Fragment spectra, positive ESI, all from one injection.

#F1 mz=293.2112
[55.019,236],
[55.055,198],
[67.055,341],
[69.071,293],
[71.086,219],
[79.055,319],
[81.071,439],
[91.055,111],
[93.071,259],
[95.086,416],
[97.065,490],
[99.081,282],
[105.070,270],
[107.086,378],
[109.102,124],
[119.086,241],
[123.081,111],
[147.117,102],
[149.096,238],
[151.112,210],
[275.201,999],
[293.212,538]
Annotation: Composition C18H29O3+; not identified further. Estimated probability 1.00. tR 4.5 min.
Annotated peaks: 55.019 C3H3O+; 55.055 C4H7+; 67.055 C5H7+; 69.071 C5H9+; 71.086 C5H11+; 79.055 C6H7+; 81.071 C6H9+; 91.055 C7H7+; 93.071 C7H9+; 95.086 C7H11+ loss of C11H18O3; 97.065 C6H9O+ loss of C12H20O2; 99.081 C6H11O+ loss of C12H18O2; 105.070 C8H9+ loss of C10H20O3; 107.086 C8H11+ loss of C10H18O3; 109.102 C8H13+ loss of C10H16O3; 119.086 C9H11+ loss of C9H18O3; 123.081 C8H11O+ loss of C10H18O2; 147.117 C11H15+ loss of C7H14O3; 149.096 C10H13O+ loss of C8H16O2; 151.112 C10H15O+ loss of C8H14O2; 275.201 C18H27O2+ loss of H2O; 293.212 C18H29O3+ (precursor)

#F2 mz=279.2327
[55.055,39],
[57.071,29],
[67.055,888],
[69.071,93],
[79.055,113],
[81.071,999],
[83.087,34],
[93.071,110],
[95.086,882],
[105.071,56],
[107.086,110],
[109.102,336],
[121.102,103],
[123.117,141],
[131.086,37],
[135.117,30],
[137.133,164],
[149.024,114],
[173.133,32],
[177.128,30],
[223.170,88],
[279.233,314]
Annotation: Composition C18H31O2+; not identified further. Likely class: Fatty Acyls. Estimated probability 1.00. tR 4.5 min.
Annotated peaks: 67.055 C5H7+; 69.071 C5H9+; 79.055 C6H7+; 81.071 C6H9+ loss of C12H22O2; 93.071 C7H9+ loss of C11H22O2; 95.086 C7H11+ loss of C11H20O2; 105.071 C8H9+ loss of C10H22O2; 107.086 C8H11+ loss of C10H20O2; 109.102 C8H13+ loss of C10H18O2; 123.117 C9H15+ loss of C9H16O2; 137.133 C10H17+ loss of C8H14O2; 223.170 C14H23O2+ loss of C4H8; 279.233 C18H31O2+ (precursor)

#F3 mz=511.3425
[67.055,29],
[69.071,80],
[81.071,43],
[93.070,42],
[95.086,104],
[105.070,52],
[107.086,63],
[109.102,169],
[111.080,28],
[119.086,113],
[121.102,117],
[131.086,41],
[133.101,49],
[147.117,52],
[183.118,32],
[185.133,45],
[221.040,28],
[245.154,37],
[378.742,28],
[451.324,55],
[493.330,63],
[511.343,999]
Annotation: Composition C32H47O5+; not identified further. Estimated probability 1.00. tR 4.5 min.
Annotated peaks: 67.055 C5H7+; 69.071 C5H9+; 81.071 C6H9+; 93.070 C7H9+; 95.086 C7H11+; 105.070 C8H9+; 107.086 C8H11+; 109.102 C8H13+; 111.080 C7H11O+; 119.086 C9H11+; 131.086 C10H11+; 147.117 C11H15+; 183.118 C14H15+; 185.133 C14H17+; 245.154 C16H21O2+; 451.324 C30H43O3+ loss of C2H4O2; 511.343 C32H47O5+ (precursor)

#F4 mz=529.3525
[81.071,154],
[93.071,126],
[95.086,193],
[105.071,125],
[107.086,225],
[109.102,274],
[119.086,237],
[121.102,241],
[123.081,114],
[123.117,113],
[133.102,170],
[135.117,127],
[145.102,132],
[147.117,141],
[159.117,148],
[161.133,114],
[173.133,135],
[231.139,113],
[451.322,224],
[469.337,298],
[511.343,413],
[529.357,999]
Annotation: Composition C32H49O6+; not identified further. Estimated probability 1.00. tR 4.5 min.
Annotated peaks: 81.071 C6H9+; 93.071 C7H9+; 95.086 C7H11+; 105.071 C8H9+; 107.086 C8H11+; 109.102 C8H13+; 119.086 C9H11+; 123.081 C8H11O+; 123.117 C9H15+; 135.117 C10H15+; 145.102 C11H13+; 147.117 C11H15+; 159.117 C12H15+; 161.133 C12H17+; 173.133 C13H17+; 231.139 C15H19O2+; 451.322 C30H43O3+ loss of C2H6O3; 511.343 C32H47O5+ loss of H2O; 529.357 C32H49O6+ (precursor)

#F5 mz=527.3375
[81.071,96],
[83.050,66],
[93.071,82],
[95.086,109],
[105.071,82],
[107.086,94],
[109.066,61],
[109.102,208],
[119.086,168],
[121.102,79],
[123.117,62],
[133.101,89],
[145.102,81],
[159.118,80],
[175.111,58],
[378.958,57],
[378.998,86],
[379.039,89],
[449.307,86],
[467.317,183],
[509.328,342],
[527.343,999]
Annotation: Not annotated. tR 4.6 min.

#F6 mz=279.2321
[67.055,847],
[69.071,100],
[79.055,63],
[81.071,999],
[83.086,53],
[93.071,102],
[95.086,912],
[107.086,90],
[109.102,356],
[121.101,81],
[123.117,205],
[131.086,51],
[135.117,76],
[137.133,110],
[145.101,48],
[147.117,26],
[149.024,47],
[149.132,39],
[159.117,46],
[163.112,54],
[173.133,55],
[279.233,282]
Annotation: Composition C18H31O2+; not identified further. Estimated probability 1.00. tR 4.6 min.
Annotated peaks: 67.055 C5H7+; 69.071 C5H9+; 79.055 C6H7+; 81.071 C6H9+ loss of C12H22O2; 83.086 C6H11+ loss of C12H20O2; 93.071 C7H9+ loss of C11H22O2; 95.086 C7H11+ loss of C11H20O2; 107.086 C8H11+ loss of C10H20O2; 109.102 C8H13+ loss of C10H18O2; 123.117 C9H15+ loss of C9H16O2; 131.086 C10H11+ loss of C8H20O2; 135.117 C10H15+ loss of C8H16O2; 137.133 C10H17+ loss of C8H14O2; 145.101 C11H13+ loss of C7H18O2; 163.112 C11H15O+ loss of C7H16O; 279.233 C18H31O2+ (precursor)

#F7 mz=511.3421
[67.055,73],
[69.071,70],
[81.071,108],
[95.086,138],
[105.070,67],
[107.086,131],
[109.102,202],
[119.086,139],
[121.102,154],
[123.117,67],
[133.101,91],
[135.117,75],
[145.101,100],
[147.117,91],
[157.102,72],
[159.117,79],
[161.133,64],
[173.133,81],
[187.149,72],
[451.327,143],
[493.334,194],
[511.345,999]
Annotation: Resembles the [M+H]+ spectrum of a known compound (COC(=O)C1(C)CCC2(C)CCC3(C)C(=C2C1)CC(=O)C1C2(C)CCC(=O)C(C)(C)C2CCC13C, m/z 483.3469); the precursor differs by +CO. That gives C32H46O5 ([M+H]+). The formula is firmer than the structure. Possibly an in-source product of F4. tR 4.6 min.
Annotated peaks: 67.055 C5H7+; 69.071 C5H9+; 81.071 C6H9+; 95.086 C7H11+; 105.070 C8H9+; 107.086 C8H11+; 109.102 C8H13+; 119.086 C9H11+; 123.117 C9H15+; 135.117 C10H15+; 145.101 C11H13+; 147.117 C11H15+; 157.102 C12H13+; 159.117 C12H15+; 161.133 C12H17+; 173.133 C13H17+; 187.149 C14H19+; 493.334 C32H45O4+ loss of H2O; 511.345 C32H47O5+ (precursor)

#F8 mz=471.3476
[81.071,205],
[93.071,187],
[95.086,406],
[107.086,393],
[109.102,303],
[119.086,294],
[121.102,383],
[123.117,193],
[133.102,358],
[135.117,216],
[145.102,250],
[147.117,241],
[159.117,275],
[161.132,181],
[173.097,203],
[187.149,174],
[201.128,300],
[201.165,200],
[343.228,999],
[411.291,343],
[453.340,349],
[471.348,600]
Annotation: Composition C30H47O4+; not identified further. Estimated probability 1.00. tR 4.6 min.
Annotated peaks: 81.071 C6H9+; 93.071 C7H9+; 95.086 C7H11+; 107.086 C8H11+; 109.102 C8H13+; 119.086 C9H11+; 123.117 C9H15+; 135.117 C10H15+; 145.102 C11H13+; 147.117 C11H15+; 159.117 C12H15+; 161.132 C12H17+; 173.097 C12H13O+; 187.149 C14H19+; 201.128 C14H17O+; 201.165 C15H21+; 343.228 C22H31O3+ loss of C8H16O; 411.291 C27H39O3+ loss of C3H8O; 471.348 C30H47O4+ (precursor)

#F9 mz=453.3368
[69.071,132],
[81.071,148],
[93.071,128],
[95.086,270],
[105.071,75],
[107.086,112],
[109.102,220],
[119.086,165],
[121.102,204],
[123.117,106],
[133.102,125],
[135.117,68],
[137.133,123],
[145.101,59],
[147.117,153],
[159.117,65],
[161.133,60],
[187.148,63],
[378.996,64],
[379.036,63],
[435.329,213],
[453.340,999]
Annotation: Composition C30H45O3+; not identified further. Estimated probability 1.00. tR 4.6 min.
Annotated peaks: 69.071 C5H9+; 81.071 C6H9+; 93.071 C7H9+; 95.086 C7H11+; 105.071 C8H9+; 107.086 C8H11+; 109.102 C8H13+; 119.086 C9H11+; 123.117 C9H15+; 135.117 C10H15+; 137.133 C10H17+; 145.101 C11H13+; 147.117 C11H15+; 159.117 C12H15+; 161.133 C12H17+; 187.148 C14H19+; 435.329 C30H43O2+ loss of H2O; 453.340 C30H45O3+ (precursor)

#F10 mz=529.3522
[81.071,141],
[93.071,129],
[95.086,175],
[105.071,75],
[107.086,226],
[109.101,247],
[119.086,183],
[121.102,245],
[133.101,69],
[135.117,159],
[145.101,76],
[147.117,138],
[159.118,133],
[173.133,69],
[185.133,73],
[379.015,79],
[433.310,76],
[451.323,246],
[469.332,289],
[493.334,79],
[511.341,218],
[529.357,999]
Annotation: Composition C32H49O6+; not identified further. Estimated probability 1.00. tR 4.6 min.
Annotated peaks: 81.071 C6H9+; 93.071 C7H9+; 95.086 C7H11+; 105.071 C8H9+; 107.086 C8H11+; 109.101 C8H13+; 119.086 C9H11+; 135.117 C10H15+; 145.101 C11H13+; 147.117 C11H15+; 159.118 C12H15+; 173.133 C13H17+; 185.133 C14H17+; 451.323 C30H43O3+ loss of C2H6O3; 469.332 C30H45O4+ loss of C2H4O2; 493.334 C32H45O4+ loss of 2 H2O; 529.357 C32H49O6+ (precursor)

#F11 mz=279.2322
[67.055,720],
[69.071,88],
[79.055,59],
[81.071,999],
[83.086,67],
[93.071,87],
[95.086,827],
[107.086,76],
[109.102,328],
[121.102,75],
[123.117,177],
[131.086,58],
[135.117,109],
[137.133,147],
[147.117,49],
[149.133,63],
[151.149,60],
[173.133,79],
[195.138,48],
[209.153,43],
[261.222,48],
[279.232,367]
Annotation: Composition C18H31O2+; not identified further. Estimated probability 1.00. tR 4.7 min.
Annotated peaks: 67.055 C5H7+; 69.071 C5H9+; 79.055 C6H7+; 81.071 C6H9+ loss of C12H22O2; 83.086 C6H11+ loss of C12H20O2; 93.071 C7H9+ loss of C11H22O2; 95.086 C7H11+ loss of C11H20O2; 107.086 C8H11+ loss of C10H20O2; 109.102 C8H13+ loss of C10H18O2; 123.117 C9H15+ loss of C9H16O2; 131.086 C10H11+ loss of C8H20O2; 135.117 C10H15+ loss of C8H16O2; 137.133 C10H17+ loss of C8H14O2; 147.117 C11H15+ loss of C7H16O2; 149.133 C11H17+ loss of C7H14O2; 151.149 C11H19+ loss of C7H12O2; 195.138 C12H19O2+ loss of C6H12; 261.222 C18H29O+ loss of H2O; 279.232 C18H31O2+ (precursor)

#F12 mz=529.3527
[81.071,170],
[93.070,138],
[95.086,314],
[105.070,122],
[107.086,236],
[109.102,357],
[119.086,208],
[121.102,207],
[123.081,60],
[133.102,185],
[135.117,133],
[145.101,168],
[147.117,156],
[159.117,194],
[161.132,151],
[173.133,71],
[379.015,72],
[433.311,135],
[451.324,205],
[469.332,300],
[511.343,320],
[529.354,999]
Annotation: Composition C32H49O6+; not identified further. Estimated probability 1.00. tR 4.7 min.
Annotated peaks: 81.071 C6H9+; 93.070 C7H9+; 95.086 C7H11+; 105.070 C8H9+; 107.086 C8H11+; 109.102 C8H13+; 119.086 C9H11+; 123.081 C8H11O+; 135.117 C10H15+; 145.101 C11H13+; 147.117 C11H15+; 159.117 C12H15+; 161.132 C12H17+; 173.133 C13H17+; 433.311 C30H41O2+ loss of C2H8O4; 451.324 C30H43O3+ loss of C2H6O3; 469.332 C30H45O4+ loss of C2H4O2; 511.343 C32H47O5+ loss of H2O; 529.354 C32H49O6+ (precursor)

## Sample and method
Sample origin: Ficus racemosa
Mass spectrometer: Q Exactive
Study design: A toy ecometabolomics dataset of leaf extracts from many tropical plant species, each species sampled once or twice. It was built for a workshop on synthesising plant metabolomics with biodiversity and ecology. There is no treatment contrast.
Sample metadata: material: leaves; method: Q Exactive, reverse phase C18, ESI positive; extract: ethyl acetate (100%)
Title: sdiv ecometabolomics toydataset
